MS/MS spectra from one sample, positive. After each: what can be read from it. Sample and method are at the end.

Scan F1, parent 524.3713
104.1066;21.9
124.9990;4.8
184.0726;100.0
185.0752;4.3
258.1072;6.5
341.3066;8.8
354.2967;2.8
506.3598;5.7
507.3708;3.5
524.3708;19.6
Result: lysophosphatidylcholine; LPC 18:0; C26H54NO7P; [M+H]+. tR 10.1 min.
Peaks: 104.1066 C5H14NO+ | 124.9990 C2H6O4P+ | 184.0726 C5H15NO4P+ | 506.3598 C26H53NO6P+ (H2O lost) | 524.3708 C26H55NO7P+ (precursor)

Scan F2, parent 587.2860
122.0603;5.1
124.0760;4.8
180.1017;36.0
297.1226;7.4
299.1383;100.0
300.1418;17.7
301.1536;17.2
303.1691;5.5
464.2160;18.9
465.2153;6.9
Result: Ion C33H39N4O6+, likely [M+H]+ of C33H38N4O6; structure open. Likely class: Tetrapyrroles and derivatives. Confidence 0.96. tR 10.1 min.
Candidates for C33H38N4O6 [M+H]+, with the chance of each: C=CC1=C(C)C(=Cc2[nH]c(Cc3[nH]c(CC4NC(=O)C(C)=C4C=C)c(C)c3CCC(=O)O)c(CCC(=O)O)c2C)NC1=O, p=0.44 | something else, p=0.56
Peaks: 122.0603 C7H8NO+ | 124.0760 C7H10NO+ | 180.1017 C10H14NO2+ | 297.1226 C17H17N2O3+ | 299.1383 C17H19N2O3+ | 301.1536 C17H21N2O3+ | 303.1691 C17H23N2O3+ | 464.2160 C26H30N3O5+ | 465.2153 C30H29N2O3+

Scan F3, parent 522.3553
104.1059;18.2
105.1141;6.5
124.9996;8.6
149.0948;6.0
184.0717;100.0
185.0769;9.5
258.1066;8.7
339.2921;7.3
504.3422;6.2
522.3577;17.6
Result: Lipid: LPC 18:1 (C26H52NO7P, [M+H]+). tR 9.5 min.
Peaks: 104.1059 C5H14NO+ | 124.9996 C2H6O4P+ | 149.0948 C10H13O+ | 184.0717 C5H15NO4P+ | 504.3422 C26H51NO6P+ (H2O lost) | 522.3577 C26H53NO7P+ (precursor)

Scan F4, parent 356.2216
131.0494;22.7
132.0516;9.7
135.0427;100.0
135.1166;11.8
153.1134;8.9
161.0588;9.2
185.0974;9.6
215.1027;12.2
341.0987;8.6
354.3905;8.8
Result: The ion is C22H30NO3+. Confidence 0.91. tR 10.0 min.
Peaks: 131.0494 C9H7O+ | 135.0427 C8H7O2+ | 135.1166 C10H15+ | 161.0588 C10H9O2+

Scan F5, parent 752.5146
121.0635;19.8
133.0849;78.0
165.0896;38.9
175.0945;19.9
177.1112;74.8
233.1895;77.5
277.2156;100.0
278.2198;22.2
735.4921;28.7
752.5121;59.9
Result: Ion C38H74NO13+, likely [M+NH4]+ of C38H70O13; structure open. Confidence 0.98. tR 9.3 min.
Candidates for C38H70O13 [M+NH4]+, with the chance of each: CC(C)(C)CC(C)(C)c1ccc(OCCOCCOCCOCCOCCOCCOCCOCCOCCOCCOCCOCCO)cc1, p=0.48 | CCCCCCCCc1ccc(OCCOCCOCCOCCOCCOCCOCCOCCOCCOCCOCCOCCO)cc1, p=0.12 | something else, p=0.40
Peaks: 121.0635 C8H9O+ | 133.0849 C6H13O3+ | 165.0896 C10H13O2+ | 177.1112 C8H17O4+ | 233.1895 C16H25O+ | 277.2156 C18H29O2+ | 752.5121 C38H74NO13+ (precursor)

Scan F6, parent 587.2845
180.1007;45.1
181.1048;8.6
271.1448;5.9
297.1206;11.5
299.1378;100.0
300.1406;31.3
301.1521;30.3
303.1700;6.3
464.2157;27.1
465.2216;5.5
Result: Ion C33H39N4O6+, likely [M+H]+ of C33H38N4O6; structure open. Likely class: Tetrapyrroles and derivatives. Confidence 0.95. tR 9.5 min.
Candidates for C33H38N4O6 [M+H]+, with the chance of each: C=CC1=C(C)C(=Cc2[nH]c(Cc3[nH]c(CC4NC(=O)C(C)=C4C=C)c(C)c3CCC(=O)O)c(CCC(=O)O)c2C)NC1=O, p=0.44 | something else, p=0.56
Peaks: 180.1007 C10H14NO2+ | 297.1206 C17H17N2O3+ | 299.1378 C17H19N2O3+ | 301.1521 C17H21N2O3+ | 303.1700 C17H23N2O3+ | 464.2157 C26H30N3O5+

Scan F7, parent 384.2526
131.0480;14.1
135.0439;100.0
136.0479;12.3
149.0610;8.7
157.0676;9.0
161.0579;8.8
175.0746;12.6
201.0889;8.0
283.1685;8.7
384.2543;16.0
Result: The ion is C24H34NO3+. Likely class: Benzodioxoles. Confidence 1.00. tR 10.9 min.
Peaks: 131.0480 C9H7O+ | 135.0439 C8H7O2+ | 175.0746 C11H11O2+ | 283.1685 C19H23O2+ | 384.2543 C24H34NO3+ (precursor)

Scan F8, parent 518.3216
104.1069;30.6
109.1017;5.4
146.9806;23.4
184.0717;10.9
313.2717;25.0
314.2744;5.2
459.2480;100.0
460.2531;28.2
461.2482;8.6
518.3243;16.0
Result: [M+Na]+ of LPC 16:0, C24H50NO7P. Confidence 0.93. tR 9.1 min.
Peaks: 104.1069 C5H14NO+ | 146.9806 C2H5NaO4P+ | 313.2717 C19H37O3+ | 459.2480 C21H41NaO7P+ (C3H9N lost) | 518.3243 C24H50NNaO7P+ (precursor)

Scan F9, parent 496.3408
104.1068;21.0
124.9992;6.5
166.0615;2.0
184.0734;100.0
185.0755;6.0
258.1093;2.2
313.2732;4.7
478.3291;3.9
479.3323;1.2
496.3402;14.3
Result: Level 3: LPC 16:0 | C24H50NO7P | [M+H]+. tR 9.1 min.
Peaks: 104.1068 C5H14NO+ | 124.9992 C2H6O4P+ | 184.0734 C5H15NO4P+ | 313.2732 C19H37O3+ | 496.3402 C24H51NO7P+ (precursor)

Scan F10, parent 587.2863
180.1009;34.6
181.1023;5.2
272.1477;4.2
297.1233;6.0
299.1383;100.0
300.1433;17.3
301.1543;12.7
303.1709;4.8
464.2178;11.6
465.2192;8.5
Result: Ion C33H39N4O6+, likely [M+H]+ of C33H38N4O6; structure open. Likely class: Tetrapyrroles and derivatives. Confidence 0.94. tR 9.6 min.
Candidates for C33H38N4O6 [M+H]+, with the chance of each: C=CC1=C(C)C(=Cc2[nH]c(Cc3[nH]c(CC4NC(=O)C(C)=C4C=C)c(C)c3CCC(=O)O)c(CCC(=O)O)c2C)NC1=O, p=0.44 | something else, p=0.56
Peaks: 180.1009 C10H14NO2+ | 272.1477 C13H22NO5+ | 297.1233 C17H17N2O3+ | 299.1383 C17H19N2O3+ | 301.1543 C17H21N2O3+

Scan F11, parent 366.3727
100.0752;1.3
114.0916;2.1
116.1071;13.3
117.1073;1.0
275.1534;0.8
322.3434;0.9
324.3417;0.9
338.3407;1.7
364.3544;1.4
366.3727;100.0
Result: The ion is C24H48NO+. Confidence 0.90. tR 10.1 min.
Peaks: 100.0752 C5H10NO+ | 114.0916 C6H12NO+ | 116.1071 C6H14NO+ | 338.3407 C22H44NO+ (C2H4 lost) | 366.3727 C24H48NO+ (precursor)

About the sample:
The study covers: Homo sapiens, Rattus norvegicus
Instrument: maXis
Preparation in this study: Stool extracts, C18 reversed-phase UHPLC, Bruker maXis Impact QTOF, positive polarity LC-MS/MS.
Material: stool
Method: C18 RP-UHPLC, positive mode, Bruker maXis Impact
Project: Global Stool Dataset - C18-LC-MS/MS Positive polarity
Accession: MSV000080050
